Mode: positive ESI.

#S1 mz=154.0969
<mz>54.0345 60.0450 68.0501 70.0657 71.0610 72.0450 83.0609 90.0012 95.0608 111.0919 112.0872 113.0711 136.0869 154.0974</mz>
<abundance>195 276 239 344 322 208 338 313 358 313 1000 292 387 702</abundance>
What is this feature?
C7H12N3O+; most likely C7H11N3O as [M+H]+. No structure assigned. Confidence 0.82. It comes off at 17.6 min.
Assigned peaks: 54.0345 = C3H4N+; 60.0450 = C2H6NO+ (loss of C5H6N2); 68.0501 = C4H6N+ (loss of C3H6N2O); 70.0657 = C4H8N+ (loss of C3H4N2O); 71.0610 = C3H7N2+ (loss of C4H5NO); 72.0450 = C3H6NO+ (loss of C4H6N2); 83.0609 = C4H7N2+ (loss of C3H5NO); 95.0608 = C5H7N2+ (loss of C2H5NO); 111.0919 = C6H11N2+ (loss of HNCO); 112.0872 = C5H10N3+ (loss of C2H2O); 113.0711 = C5H9N2O+ (loss of C2H3N); 136.0869 = C7H10N3+ (loss of H2O); 154.0974 = C7H12N3O+ precursor

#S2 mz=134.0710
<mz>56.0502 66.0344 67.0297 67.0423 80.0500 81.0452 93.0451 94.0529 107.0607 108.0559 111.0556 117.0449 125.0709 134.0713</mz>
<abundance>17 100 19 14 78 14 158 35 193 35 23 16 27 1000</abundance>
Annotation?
The ion is C7H8N3+. Confidence 1.00. It comes off at 17.6 min.
Assigned peaks: 56.0502 = C3H6N+ (loss of C4H2N2); 66.0344 = C4H4N+ (loss of C3H4N2); 67.0297 = C3H3N2+ (loss of C4H5N); 80.0500 = C5H6N+ (loss of C2H2N2); 81.0452 = C4H5N2+ (loss of C3H3N); 93.0451 = C5H5N2+ (loss of C2H3N); 94.0529 = C5H6N2+•; 107.0607 = C6H7N2+ (loss of HCN); 108.0559 = C5H6N3+ (loss of C2H2); 117.0449 = C7H5N2+ (loss of NH3); 134.0713 = C7H8N3+ precursor

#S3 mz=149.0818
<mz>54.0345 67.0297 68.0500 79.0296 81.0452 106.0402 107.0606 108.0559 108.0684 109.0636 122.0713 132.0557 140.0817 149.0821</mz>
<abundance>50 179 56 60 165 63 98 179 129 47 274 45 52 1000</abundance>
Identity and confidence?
The ion is C7H9N4+. Confidence 1.00. It comes off at 17.6 min.
Assigned peaks: 54.0345 = C3H4N+ (loss of C4H5N3); 67.0297 = C3H3N2+ (loss of C4H6N2); 68.0500 = C4H6N+ (loss of C3H3N3); 79.0296 = C4H3N2+ (loss of C3H6N2); 81.0452 = C4H5N2+ (loss of C3H4N2); 106.0402 = C5H4N3+ (loss of C2H5N); 107.0606 = C6H7N2+ (loss of CH2N2); 108.0559 = C5H6N3+ (loss of C2H3N); 108.0684 = C6H8N2+•; 109.0636 = C5H7N3+•; 122.0713 = C6H8N3+ (loss of HCN); 132.0557 = C7H6N3+ (loss of NH3); 149.0821 = C7H9N4+ precursor

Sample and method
Organism: Arabidopsis thaliana
Instrument: Q Exactive
Preparation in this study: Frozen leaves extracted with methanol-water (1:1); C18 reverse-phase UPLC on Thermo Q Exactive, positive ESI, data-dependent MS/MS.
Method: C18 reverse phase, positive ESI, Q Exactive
Time: 1 h after wounding
Setting: far-red enriched light
Extract: methanol-water (1:1)
Material: leaves
Genotype: sulfotransferase 2a mutant
Treatment: wounding
Data set: Athaliana WT mutant 0-6h positive mode
